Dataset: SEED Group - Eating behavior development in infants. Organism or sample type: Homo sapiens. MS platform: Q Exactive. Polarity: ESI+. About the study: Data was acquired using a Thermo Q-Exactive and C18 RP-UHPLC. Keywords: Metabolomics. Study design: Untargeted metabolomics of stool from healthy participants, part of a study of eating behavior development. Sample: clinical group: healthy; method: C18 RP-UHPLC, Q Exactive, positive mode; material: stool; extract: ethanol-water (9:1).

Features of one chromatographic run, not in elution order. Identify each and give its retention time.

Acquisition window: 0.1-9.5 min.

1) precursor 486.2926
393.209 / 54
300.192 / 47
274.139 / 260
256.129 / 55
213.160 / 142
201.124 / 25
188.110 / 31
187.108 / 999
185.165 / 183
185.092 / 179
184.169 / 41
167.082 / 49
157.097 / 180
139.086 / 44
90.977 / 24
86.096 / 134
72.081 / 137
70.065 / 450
Ion C22H40N5O7+, likely [M+H]+ of C22H39N5O7; structure open. Likely class: Polypeptides. Retention time: 1.90 min.
Ranked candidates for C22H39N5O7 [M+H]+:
  CC(C)CC(NC(=O)C(N)C(C)C)C(=O)NC(CO)C(=O)N1CCCC1C(=O)NC(C)C(=O)O, p=0.11
  CCC(C)C(NC(=O)C(N)C(C)C)C(=O)NC(CO)C(=O)N1CCCC1C(=O)NC(C)C(=O)O (in silico), p=0.03
  something else, p=0.86
Assigned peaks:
  m/z 300.192 C14H26N3O4+ (C8H14N2O3 lost)
  m/z 274.139 C11H20N3O5+
  m/z 256.129 C11H18N3O4+
  m/z 213.160 C11H21N2O2+
  m/z 187.108 C8H15N2O3+
  m/z 185.165 C10H21N2O+
  m/z 185.092 C8H13N2O3+
  m/z 184.169 C11H22NO+
  m/z 167.082 C8H11N2O2+
  m/z 157.097 C7H13N2O2+
  m/z 139.086 C7H11N2O+
  m/z 86.096 C5H12N+
  m/z 72.081 C4H10N+
  m/z 70.065 C4H8N+

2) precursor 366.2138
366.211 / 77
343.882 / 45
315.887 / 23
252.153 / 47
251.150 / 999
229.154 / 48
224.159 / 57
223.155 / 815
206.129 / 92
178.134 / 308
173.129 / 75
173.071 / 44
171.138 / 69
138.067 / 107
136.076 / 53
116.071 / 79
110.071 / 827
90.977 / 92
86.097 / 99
Ion C17H28N5O4+, likely [M+H]+ of C17H27N5O4; structure open. Likely class: Carboxylic acids and derivatives. Retention time: 2.53 min.
Ranked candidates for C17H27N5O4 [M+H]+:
  CC(C)CC(NC(=O)C(N)Cc1cnc[nH]1)C(=O)N1CCCC1C(=O)O, p=0.44
  CCC(C)C(NC(=O)C(N)Cc1cnc[nH]1)C(=O)N1CCCC1C(=O)O, p=0.16
  something else, p=0.40
Assigned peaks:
  m/z 366.211 C17H28N5O4+ precursor
  m/z 251.150 C12H19N4O2+ (C5H9NO2 lost)
  m/z 229.154 C11H21N2O3+ (C6H7N3O lost)
  m/z 223.155 C11H19N4O+ (C6H9NO3 lost)
  m/z 206.129 C11H16N3O+ (C6H12N2O3 lost)
  m/z 178.134 C10H16N3+ (C7H12N2O4 lost)
  m/z 173.129 C8H17N2O2+ (C9H11N3O2 lost)
  m/z 173.071 C10H9N2O+ (C7H19N3O3 lost)
  m/z 171.138 C10H19O2+ (C7H9N5O2 lost)
  m/z 138.067 C6H8N3O+
  m/z 136.076 C8H10NO+
  m/z 116.071 C5H10NO2+
  m/z 110.071 C5H8N3+
  m/z 86.097 C5H12N+

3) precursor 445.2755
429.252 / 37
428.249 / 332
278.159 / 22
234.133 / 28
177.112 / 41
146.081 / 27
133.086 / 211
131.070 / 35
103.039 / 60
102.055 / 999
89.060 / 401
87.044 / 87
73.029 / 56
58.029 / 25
Composition C18H41N2O10+; not identified further. This ion alone may not settle the call. Retention time: 2.51 min.
Assigned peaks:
  m/z 428.249 C18H38NO10+ (NH3 lost)
  m/z 177.112 C8H17O4+
  m/z 103.039 C4H7O3+
  m/z 102.055 C4H8NO2+
  m/z 89.060 C4H9O2+
  m/z 87.044 C4H7O2+
  m/z 73.029 C3H5O2+

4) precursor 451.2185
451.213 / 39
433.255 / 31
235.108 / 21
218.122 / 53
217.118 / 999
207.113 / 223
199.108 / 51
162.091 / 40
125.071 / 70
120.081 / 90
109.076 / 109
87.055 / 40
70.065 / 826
Ion C21H31N4O7+, likely [M+H]+ of C21H30N4O7; structure open. Likely class: Polypeptides. Retention time: 2.31 min.
Ranked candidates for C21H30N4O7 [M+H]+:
  CC(O)C(NC(=O)C1CCCN1C(=O)C(Cc1ccccc1)NC(=O)C(N)CO)C(=O)O (in silico), p=0.22
  something else, p=0.78
Assigned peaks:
  m/z 217.118 C9H17N2O4+
  m/z 207.113 C11H15N2O2+
  m/z 199.108 C9H15N2O3+
  m/z 125.071 C6H9N2O+
  m/z 120.081 C8H10N+
  m/z 109.076 C6H9N2+
  m/z 70.065 C4H8N+

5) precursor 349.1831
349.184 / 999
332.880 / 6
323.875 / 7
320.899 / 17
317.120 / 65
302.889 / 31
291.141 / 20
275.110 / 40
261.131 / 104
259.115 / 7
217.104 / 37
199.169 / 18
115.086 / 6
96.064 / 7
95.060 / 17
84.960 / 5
Ion C14H30NaO8+, likely [M+Na]+ of C14H30O8; structure open. Retention time: 1.72 min.
Ranked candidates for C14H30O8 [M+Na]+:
  heptaethylene glycol, OCCOCCOCCOCCOCCOCCOCCO, p=0.30
  COCCOCOCCOCCOCCOCOCCOC, p=0.21
  COCC(O)COCCOCCOCCOCC(O)COC (in silico), p=0.03
  something else, p=0.46
Assigned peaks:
  m/z 349.184 C14H30NaO8+ precursor
  m/z 291.141 C11H24NaO7+ (C3H6O lost)
  m/z 275.110 C10H20NaO7+ (C4H10O lost)
  m/z 261.131 C10H22NaO6+ (C4H8O2 lost)
  m/z 259.115 C10H20NaO6+ (C4H10O2 lost)
  m/z 217.104 C8H18NaO5+ (C6H12O3 lost)
  m/z 199.169 C12H23O2+ (C2H7NaO6 lost)

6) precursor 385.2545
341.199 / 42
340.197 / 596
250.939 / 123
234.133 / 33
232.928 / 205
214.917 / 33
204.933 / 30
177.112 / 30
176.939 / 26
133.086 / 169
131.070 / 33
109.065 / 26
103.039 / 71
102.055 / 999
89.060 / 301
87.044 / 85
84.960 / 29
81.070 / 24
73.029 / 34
Composition C16H37N2O8+; not identified further. This ion alone may not settle the call. Retention time: 1.90 min.
Assigned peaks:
  m/z 340.197 C14H30NO8+ (C2H7N lost)
  m/z 103.039 C4H7O3+
  m/z 102.055 C4H8NO2+
  m/z 89.060 C4H9O2+
  m/z 87.044 C4H7O2+

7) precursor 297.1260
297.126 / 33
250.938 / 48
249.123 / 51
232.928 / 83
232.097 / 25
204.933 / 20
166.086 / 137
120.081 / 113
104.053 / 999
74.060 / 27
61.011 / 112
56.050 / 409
[M+H]+, C14H20N2O3S, CSCCC(N)C(=O)NC(Cc1ccccc1)C(=O)O, H-Met-Phe-OH [level 2]. Retention time: 2.51 min.
Assigned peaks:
  m/z 297.126 C14H21N2O3S+ precursor
  m/z 249.123 C13H17N2O3+ (CH4S lost)
  m/z 232.097 C13H14NO3+ (CH7NS lost)
  m/z 166.086 C9H12NO2+ from *NC(Cc1ccccc1)C(=O)O
  m/z 120.081 C8H10N+ phenylalanine immonium
  m/z 104.053 C4H10NS+ from *C(N)CCSC
  m/z 74.060 C3H8NO+
  m/z 61.011 C2H5S+
  m/z 56.050 C3H6N+

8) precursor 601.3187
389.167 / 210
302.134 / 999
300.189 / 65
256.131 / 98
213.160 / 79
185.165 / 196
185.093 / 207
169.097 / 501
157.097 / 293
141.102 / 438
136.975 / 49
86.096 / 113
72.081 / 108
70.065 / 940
Ion C26H45N6O10+, likely [M+H]+ of C26H44N6O10; structure open. Likely class: Polypeptides. Retention time: 1.84 min.
Assigned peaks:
  m/z 389.167 C15H25N4O8+
  m/z 302.134 C12H20N3O6+
  m/z 300.189 C9H26N5O6+
  m/z 213.160 C11H21N2O2+
  m/z 185.165 C10H21N2O+
  m/z 185.093 C8H13N2O3+
  m/z 169.097 C8H13N2O2+
  m/z 157.097 C7H13N2O2+
  m/z 141.102 C7H13N2O+
  m/z 86.096 C5H12N+
  m/z 72.081 C4H10N+
  m/z 70.065 C4H8N+
